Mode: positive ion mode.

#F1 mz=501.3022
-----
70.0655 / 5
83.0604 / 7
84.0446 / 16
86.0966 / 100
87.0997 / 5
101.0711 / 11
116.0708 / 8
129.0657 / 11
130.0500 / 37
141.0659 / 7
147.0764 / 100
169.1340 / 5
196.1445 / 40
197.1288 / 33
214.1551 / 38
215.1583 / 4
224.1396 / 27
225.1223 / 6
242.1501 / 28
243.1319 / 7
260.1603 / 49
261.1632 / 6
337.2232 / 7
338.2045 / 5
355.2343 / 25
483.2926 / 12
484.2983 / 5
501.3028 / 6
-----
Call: Ion C22H41N6O7+, likely [M+H]+ of C22H40N6O7; structure open. Likely class: Polypeptides. (p = 0.98). Elutes at 1.9 min.
Peaks:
70.0655 C4H8N+
83.0604 C4H7N2+
84.0446 C4H6NO+
86.0966 C5H12N+
101.0711 C4H9N2O+
116.0708 C5H10NO2+
129.0657 C5H9N2O2+
130.0500 C5H8NO3+
141.0659 C6H9N2O2+
147.0764 C5H11N2O3+
169.1340 C9H17N2O+
196.1445 C10H18N3O+
197.1288 C10H17N2O2+
214.1551 C10H20N3O2+
224.1396 C11H18N3O2+
242.1501 C11H20N3O3+
260.1603 C11H22N3O4+
338.2045 C12H28N5O6+
355.2343 C17H31N4O4+
483.2926 C22H39N6O6+ (H2O lost)
501.3028 C22H41N6O7+ (precursor)
Chance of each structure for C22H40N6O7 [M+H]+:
0.11 CC(C)CC(NC(=O)C(N)CCC(N)=O)C(=O)NC(CC(C)C)C(=O)NC(CCC(N)=O)C(=O)O (in silico)
0.04 CCC(C)C(NC(=O)C(N)CCC(N)=O)C(=O)NC(CC(C)C)C(=O)NC(CCC(N)=O)C(=O)O (in silico)
0.85 something else

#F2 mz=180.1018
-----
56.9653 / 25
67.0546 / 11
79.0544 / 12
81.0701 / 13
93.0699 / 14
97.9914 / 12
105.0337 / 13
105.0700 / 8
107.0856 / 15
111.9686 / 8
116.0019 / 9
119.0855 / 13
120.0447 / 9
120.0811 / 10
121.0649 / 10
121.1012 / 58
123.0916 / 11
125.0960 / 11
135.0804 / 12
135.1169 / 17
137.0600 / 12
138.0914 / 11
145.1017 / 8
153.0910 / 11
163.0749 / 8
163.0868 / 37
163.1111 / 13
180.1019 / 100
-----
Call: Ion formula C10H14NO2+; adduct and structure open. Possibly formed in the source. (p = 0.99). Elutes at 2.2 min.
Peaks:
67.0546 C5H7+
79.0544 C6H7+
81.0701 C6H9+ (C4H5NO2 lost)
93.0699 C7H9+ (C3H5NO2 lost)
105.0337 C7H5O+ (C3H9NO lost)
105.0700 C8H9+ (C2H5NO2 lost)
107.0856 C8H11+ (C2H3NO2 lost)
119.0855 C9H11+ (CH3NO2 lost)
120.0447 C7H6NO+ (C3H8O lost)
120.0811 C8H10N+ (C2H4O2 lost)
121.0649 C8H9O+ (C2H5NO lost)
125.0960 C8H13O+ (C2HNO lost)
135.0804 C9H11O+ (CH3NO lost)
137.0600 C8H9O2+ (C2H5N lost)
138.0914 C8H12NO+ (C2H2O lost)
153.0910 C9H13O2+ (HCN lost)
163.0749 C10H11O2+ (NH3 lost)
180.1019 C10H14NO2+ (precursor)

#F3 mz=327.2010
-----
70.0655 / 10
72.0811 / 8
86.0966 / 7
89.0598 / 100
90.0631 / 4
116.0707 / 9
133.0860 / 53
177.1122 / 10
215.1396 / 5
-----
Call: heptaethylene glycol, OCCOCCOCCOCCOCCOCCOCCO; C14H30O8, [M+H]+. No standard was run. Likely class: Organooxygen compounds. (p = 0.96). Elutes at 1.8 min.
Peaks:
89.0598 C4H9O2+
133.0860 C6H13O3+
177.1122 C8H17O4+
Chance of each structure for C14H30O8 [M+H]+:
0.96 heptaethylene glycol, OCCOCCOCCOCCOCCOCCOCCO
0.04 something else

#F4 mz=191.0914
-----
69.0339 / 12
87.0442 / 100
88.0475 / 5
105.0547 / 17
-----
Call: Ion C8H15O5+, likely [M+H]+ of C8H14O5; structure open. (p = 0.96). Elutes at 1.6 min.
Peaks:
69.0339 C4H5O+
87.0442 C4H7O2+
105.0547 C4H9O3+ (C4H6O2 lost)
Chance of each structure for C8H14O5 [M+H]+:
0.26 CC(O)CC(=O)OC(C)CC(=O)O
0.74 something else

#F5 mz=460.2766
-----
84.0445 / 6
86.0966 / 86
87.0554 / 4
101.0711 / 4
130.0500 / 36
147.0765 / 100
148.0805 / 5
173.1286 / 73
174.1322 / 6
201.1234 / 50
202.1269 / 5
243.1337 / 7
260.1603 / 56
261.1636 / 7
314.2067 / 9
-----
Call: Ion C20H38N5O7+, likely [M+H]+ of C20H37N5O7; structure open. (p = 0.99). Elutes at 2.0 min.
Peaks:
84.0445 C4H6NO+
86.0966 C5H12N+
87.0554 C3H7N2O+
101.0711 C4H9N2O+
130.0500 C5H8NO3+
147.0765 C5H11N2O3+
173.1286 C8H17N2O2+
201.1234 C9H17N2O3+
243.1337 C11H19N2O4+
260.1603 C11H22N3O4+
314.2067 C15H28N3O4+

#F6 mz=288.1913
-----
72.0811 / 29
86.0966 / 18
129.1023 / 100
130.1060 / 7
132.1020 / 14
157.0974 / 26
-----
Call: Ion C13H26N3O4+, likely [M+H]+ of C13H25N3O4; structure open. Likely class: Carboxylic acids and derivatives. (p = 1.00). Elutes at 1.8 min.
Peaks:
72.0811 C4H10N+
86.0966 C5H12N+
129.1023 C6H13N2O+
132.1020 C6H14NO2+
157.0974 C7H13N2O2+
Chance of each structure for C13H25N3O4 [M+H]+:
0.32 Gly-Val-Leu, CC(C)CC(NC(=O)C(NC(=O)CN)C(C)C)C(=O)O
0.07 Gly-Val-Ile, CCC(C)C(NC(=O)C(NC(=O)CN)C(C)C)C(=O)O
0.61 something else

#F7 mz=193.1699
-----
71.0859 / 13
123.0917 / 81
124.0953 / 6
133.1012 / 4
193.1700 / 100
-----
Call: Ion formula C12H21N2+; adduct and structure open. (p = 0.99). Elutes at 1.9 min.
Peaks:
71.0859 C5H11+
123.0917 C7H11N2+ (C5H10 lost)
133.1012 C10H13+ (C2H8N2 lost)
193.1700 C12H21N2+ (precursor)

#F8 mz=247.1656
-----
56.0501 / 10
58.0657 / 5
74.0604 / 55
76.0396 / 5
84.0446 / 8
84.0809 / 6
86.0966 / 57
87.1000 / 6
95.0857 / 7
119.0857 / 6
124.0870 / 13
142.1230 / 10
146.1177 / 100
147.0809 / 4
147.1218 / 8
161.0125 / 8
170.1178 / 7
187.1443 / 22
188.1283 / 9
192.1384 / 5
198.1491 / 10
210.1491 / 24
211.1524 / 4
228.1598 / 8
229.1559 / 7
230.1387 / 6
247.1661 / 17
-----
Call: Ion C11H23N2O4+, likely [M+H]+ of C11H22N2O4; structure open. Likely class: Carboxylic acids and derivatives. (p = 0.94). Elutes at 1.8 min.
Peaks:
56.0501 C3H6N+
58.0657 C3H8N+
74.0604 C3H8NO+
76.0396 C2H6NO2+
84.0446 C4H6NO+
84.0809 C5H10N+
86.0966 C5H12N+
95.0857 C7H11+
119.0857 C9H11+
142.1230 C8H16NO+
146.1177 C7H16NO2+
147.0809 C10H11O+
170.1178 C9H16NO2+ (C2H7NO2 lost)
187.1443 C9H19N2O2+ (C2H4O2 lost)
188.1283 C9H18NO3+ (C2H5NO lost)
229.1559 C11H21N2O3+ (H2O lost)
230.1387 C11H20NO4+ (NH3 lost)
247.1661 C11H23N2O4+ (precursor)
Chance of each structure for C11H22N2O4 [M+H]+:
0.10 COC(=O)C(CC(C)C)NC(=O)C(N)C(C)O (in silico)
0.03 CCC(C)C(NC(=O)C(N)C(C)O)C(=O)OC (in silico)
0.87 something else

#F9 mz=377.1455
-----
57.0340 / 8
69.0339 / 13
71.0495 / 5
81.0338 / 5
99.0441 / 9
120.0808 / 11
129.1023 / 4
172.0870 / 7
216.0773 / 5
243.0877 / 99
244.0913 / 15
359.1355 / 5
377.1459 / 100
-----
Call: [M+H]+, C17H20N4O6, Cc1cc2nc3c(=O)[nH]c(=O)nc-3n(CC(O)C(O)C(O)CO)c2cc1C, Riboflavin [level 2]. (Organoheterocyclic compounds / Pteridines and derivatives). Elutes at 2.0 min.
Peaks:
57.0340 C3H5O+
69.0339 C4H5O+
71.0495 C4H7O+
81.0338 C5H5O+
99.0441 C5H7O2+
172.0870 C10H10N3+
216.0773 C11H10N3O2+
359.1355 C17H19N4O5+ (H2O lost)
377.1459 C17H21N4O6+ (precursor)

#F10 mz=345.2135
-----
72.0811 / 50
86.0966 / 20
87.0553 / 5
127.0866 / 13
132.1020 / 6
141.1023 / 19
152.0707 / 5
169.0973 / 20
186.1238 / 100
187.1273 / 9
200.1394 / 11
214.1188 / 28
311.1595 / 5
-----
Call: Ion C15H29N4O5+, likely [M+H]+ of C15H28N4O5; structure open. (p = 0.99). Elutes at 1.7 min.
Peaks:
72.0811 C4H10N+
86.0966 C5H12N+
87.0553 C3H7N2O+
127.0866 C6H11N2O+
132.1020 C6H14NO2+
141.1023 C7H13N2O+
152.0707 C8H10NO2+
169.0973 C8H13N2O2+
186.1238 C8H16N3O2+
200.1394 C9H18N3O2+
214.1188 C9H16N3O3+
Chance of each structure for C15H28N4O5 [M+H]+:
0.11 Asn-Val-Ile, CCC(C)C(NC(=O)C(NC(=O)C(N)CC(N)=O)C(C)C)C(=O)O
0.05 Asn-Val-Leu, CC(C)CC(NC(=O)C(NC(=O)C(N)CC(N)=O)C(C)C)C(=O)O
0.84 something else

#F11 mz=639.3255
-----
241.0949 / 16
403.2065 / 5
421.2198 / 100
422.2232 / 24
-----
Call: No confident match or formula. Elutes at 1.7 min.

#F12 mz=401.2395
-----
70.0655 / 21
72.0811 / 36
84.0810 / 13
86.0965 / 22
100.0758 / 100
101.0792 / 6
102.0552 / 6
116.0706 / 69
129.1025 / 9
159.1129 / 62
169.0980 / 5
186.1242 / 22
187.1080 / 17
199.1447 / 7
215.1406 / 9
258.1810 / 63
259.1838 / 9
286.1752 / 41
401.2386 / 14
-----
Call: Ion C18H33N4O6+, likely [M+H]+ of C18H32N4O6; structure open. Likely class: Carboxylic acids and derivatives. (p = 0.97). Elutes at 1.9 min.
Peaks:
70.0655 C4H8N+
72.0811 C4H10N+
84.0810 C5H10N+
86.0965 C5H12N+
100.0758 C5H10NO+
102.0552 C4H8NO2+
116.0706 C5H10NO2+
129.1025 C6H13N2O+
159.1129 C7H15N2O2+
169.0980 C8H13N2O2+
186.1242 C8H16N3O2+
187.1080 C8H15N2O3+
199.1447 C10H19N2O2+
215.1406 C10H19N2O3+
258.1810 C12H24N3O3+
286.1752 C13H24N3O4+
401.2386 C18H33N4O6+ (precursor)

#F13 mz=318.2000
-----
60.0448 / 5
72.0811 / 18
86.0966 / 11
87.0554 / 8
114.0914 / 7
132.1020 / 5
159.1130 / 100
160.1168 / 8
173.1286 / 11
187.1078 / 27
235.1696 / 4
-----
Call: Ion C14H28N3O5+, likely [M+H]+ of C14H27N3O5; structure open. Likely class: Carboxylic acids and derivatives. (p = 0.98). Elutes at 1.8 min.
Peaks:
60.0448 C2H6NO+
72.0811 C4H10N+
86.0966 C5H12N+
87.0554 C3H7N2O+
114.0914 C6H12NO+
132.1020 C6H14NO2+
159.1130 C7H15N2O2+
173.1286 C8H17N2O2+
187.1078 C8H15N2O3+
Chance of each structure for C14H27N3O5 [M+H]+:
0.08 Ser-Val-Leu, CC(C)CC(NC(=O)C(NC(=O)C(N)CO)C(C)C)C(=O)O
0.05 Ser-Val-Ile, CCC(C)C(NC(=O)C(NC(=O)C(N)CO)C(C)C)C(=O)O
0.87 something else

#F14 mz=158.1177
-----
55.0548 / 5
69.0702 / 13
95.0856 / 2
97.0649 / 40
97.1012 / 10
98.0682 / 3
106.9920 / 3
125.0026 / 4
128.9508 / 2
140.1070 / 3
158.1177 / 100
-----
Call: Ion formula C8H16NO2+; adduct and structure open. (p = 1.00). Elutes at 1.8 min.
Peaks:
55.0548 C4H7+
69.0702 C5H9+ (C3H7NO2 lost)
95.0856 C7H11+ (CH5NO2 lost)
97.0649 C6H9O+ (C2H7NO lost)
97.1012 C7H13+ (CH3NO2 lost)
140.1070 C8H14NO+ (H2O lost)
158.1177 C8H16NO2+ (precursor)

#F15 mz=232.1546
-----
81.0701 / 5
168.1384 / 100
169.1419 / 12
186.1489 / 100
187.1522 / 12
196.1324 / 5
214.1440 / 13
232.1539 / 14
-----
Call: Ion formula C11H22NO4+; adduct and structure open. Likely class: Carboxylic acids and derivatives. (p = 1.00). Elutes at 1.9 min.
Peaks:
81.0701 C6H9+
168.1384 C10H18NO+ (CH2O2 + H2O lost)
186.1489 C10H20NO2+ (CH2O2 lost)
196.1324 C11H18NO2+ (2 H2O lost)
214.1440 C11H20NO3+ (H2O lost)
232.1539 C11H22NO4+ (precursor)

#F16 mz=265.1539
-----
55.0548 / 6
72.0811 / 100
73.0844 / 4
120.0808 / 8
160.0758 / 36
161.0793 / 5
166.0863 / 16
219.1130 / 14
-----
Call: C14H20N2O3, [M+H]+: Valylphenylalanine or an isomer (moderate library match). CC(C)C(N)C(=O)NC(Cc1ccccc1)C(=O)O. Class: Organic acids and derivatives > Carboxylic acids and derivatives. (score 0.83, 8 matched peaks). Elutes at 1.7 min.
Peaks:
55.0548 C4H7+
72.0811 C4H10N+
120.0808 C8H10N+
166.0863 C9H12NO2+ (C5H9NO lost)

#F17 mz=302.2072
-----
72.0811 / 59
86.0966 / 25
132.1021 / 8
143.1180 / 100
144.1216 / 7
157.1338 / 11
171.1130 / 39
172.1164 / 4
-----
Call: Ion C14H28N3O4+, likely [M+H]+ of C14H27N3O4; structure open. (p = 1.00). Elutes at 1.8 min.
Peaks:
72.0811 C4H10N+
86.0966 C5H12N+
132.1021 C6H14NO2+
143.1180 C7H15N2O+
157.1338 C8H17N2O+
171.1130 C8H15N2O2+
Chance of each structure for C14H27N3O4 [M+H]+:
0.18 Ala-Val-Ile, CCC(C)C(NC(=O)C(NC(=O)C(C)N)C(C)C)C(=O)O
0.12 Ala-Val-Leu, CC(C)CC(NC(=O)C(NC(=O)C(C)N)C(C)C)C(=O)O
0.70 something else

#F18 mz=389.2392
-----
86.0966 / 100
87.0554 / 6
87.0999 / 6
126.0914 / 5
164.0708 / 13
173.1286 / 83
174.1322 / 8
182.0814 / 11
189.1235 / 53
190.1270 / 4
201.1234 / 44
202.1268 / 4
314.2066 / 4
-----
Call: Ion C17H33N4O6+, likely [M+H]+ of C17H32N4O6; structure open. Likely class: Polypeptides. (p = 0.97). Elutes at 2.1 min.
Peaks:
86.0966 C5H12N+
87.0554 C3H7N2O+
126.0914 C7H12NO+
164.0708 C9H10NO2+
173.1286 C8H17N2O2+
182.0814 C9H12NO3+
189.1235 C8H17N2O3+
201.1234 C9H17N2O3+
314.2066 C15H28N3O4+ (C2H5NO2 lost)
Chance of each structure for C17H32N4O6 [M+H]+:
0.12 CC(C)CC(NC(=O)C(N)CO)C(=O)NC(CC(C)C)C(=O)NCC(=O)O (in silico)
0.03 CCC(C)C(NC(=O)C(N)CO)C(=O)NC(CC(C)C)C(=O)NCC(=O)O (in silico)
0.85 something else

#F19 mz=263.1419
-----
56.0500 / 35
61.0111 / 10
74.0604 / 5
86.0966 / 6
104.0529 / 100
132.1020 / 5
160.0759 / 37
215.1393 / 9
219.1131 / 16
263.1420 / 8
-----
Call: Ion C11H23N2O3S+, likely [M+H]+ of C11H22N2O3S; structure open. Likely class: Carboxylic acids and derivatives. (p = 0.96). Elutes at 1.6 min.
Peaks:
56.0500 C3H6N+
61.0111 C2H5S+
74.0604 C3H8NO+
86.0966 C5H12N+
104.0529 C4H10NS+
132.1020 C6H14NO2+
215.1393 C10H19N2O3+ (CH4S lost)
263.1420 C11H23N2O3S+ (precursor)
Chance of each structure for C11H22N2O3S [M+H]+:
0.30 methionylisoleucine, CCC(C)C(NC(=O)C(N)CCSC)C(=O)O
0.17 Met-Leu, CSCCC(N)C(=O)NC(CC(C)C)C(=O)O
0.53 something else

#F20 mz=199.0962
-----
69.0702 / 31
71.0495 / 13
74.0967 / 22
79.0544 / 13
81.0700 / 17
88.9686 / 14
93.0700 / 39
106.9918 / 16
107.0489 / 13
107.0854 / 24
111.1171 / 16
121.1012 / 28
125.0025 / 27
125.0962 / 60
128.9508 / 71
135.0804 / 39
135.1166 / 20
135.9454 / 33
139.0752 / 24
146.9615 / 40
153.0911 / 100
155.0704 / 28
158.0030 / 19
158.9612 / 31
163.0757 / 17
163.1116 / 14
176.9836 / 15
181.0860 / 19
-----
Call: Ion C10H15O4+, likely [M+H]+ of C10H14O4; structure open. (p = 0.90). Elutes at 2.1 min.
Peaks:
69.0702 C5H9+
71.0495 C4H7O+
79.0544 C6H7+
81.0700 C6H9+
93.0700 C7H9+
107.0489 C7H7O+ (C3H8O3 lost)
107.0854 C8H11+ (C2H4O4 lost)
111.1171 C8H15+ (C2O4 lost)
125.0962 C8H13O+ (C2H2O3 lost)
135.0804 C9H11O+ (CH2O2 + H2O lost)
139.0752 C8H11O2+ (C2H4O2 lost)
153.0911 C9H13O2+ (CH2O2 lost)
155.0704 C8H11O3+ (C2H4O lost)
163.0757 C10H11O2+ (2 H2O lost)
181.0860 C10H13O3+ (H2O lost)

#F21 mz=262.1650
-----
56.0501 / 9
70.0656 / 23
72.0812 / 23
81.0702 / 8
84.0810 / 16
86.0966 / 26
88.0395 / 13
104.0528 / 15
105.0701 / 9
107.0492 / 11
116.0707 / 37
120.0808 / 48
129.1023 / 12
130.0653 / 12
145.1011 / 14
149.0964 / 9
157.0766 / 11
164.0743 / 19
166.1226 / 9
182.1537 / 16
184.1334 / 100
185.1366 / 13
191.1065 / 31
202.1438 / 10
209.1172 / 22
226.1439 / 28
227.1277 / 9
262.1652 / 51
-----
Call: Ion C12H24NO5+, likely [M+H]+ of C12H23NO5; structure open. (p = 0.94). Elutes at 1.8 min.
Peaks:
56.0501 C3H6N+
70.0656 C4H8N+
72.0812 C4H10N+
81.0702 C6H9+
84.0810 C5H10N+
86.0966 C5H12N+
88.0395 C3H6NO2+
105.0701 C8H9+
107.0492 C7H7O+
116.0707 C5H10NO2+
120.0808 C8H10N+
130.0653 C9H8N+
145.1011 C11H13+
149.0964 C10H13O+
166.1226 C10H16NO+ (C2H8O4 lost)
182.1537 C11H20NO+ (CH4O4 lost)
184.1334 C10H18NO2+ (C2H6O3 lost)
191.1065 C12H15O2+ (H9NO3 lost)
202.1438 C10H20NO3+ (C2H4O2 lost)
209.1172 C12H17O3+ (2 H2O + NH3 lost)
226.1439 C12H20NO3+ (2 H2O lost)
227.1277 C12H19O4+ (H2O + NH3 lost)
262.1652 C12H24NO5+ (precursor)

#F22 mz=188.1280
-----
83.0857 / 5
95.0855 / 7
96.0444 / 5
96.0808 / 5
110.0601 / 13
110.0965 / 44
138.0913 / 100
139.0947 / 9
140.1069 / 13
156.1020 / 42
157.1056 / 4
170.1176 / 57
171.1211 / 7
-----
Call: Ion C9H18NO3+, likely [M+H]+ of C9H17NO3; structure open. (p = 0.99). Elutes at 2.2 min.
Peaks:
83.0857 C6H11+
95.0855 C7H11+ (C2H7NO3 lost)
96.0444 C5H6NO+ (C4H12O2 lost)
96.0808 C6H10N+ (C3H8O3 lost)
110.0601 C6H8NO+ (C3H10O2 lost)
110.0965 C7H12N+ (C2H6O3 lost)
138.0913 C8H12NO+ (CH6O2 lost)
140.1069 C8H14NO+ (CH4O2 lost)
156.1020 C8H14NO2+ (CH4O lost)
170.1176 C9H16NO2+ (H2O lost)

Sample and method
Source: Rattus norvegicus
Instrument: Q Exactive
Material: feces
Data set: ONR RatStudy
Repository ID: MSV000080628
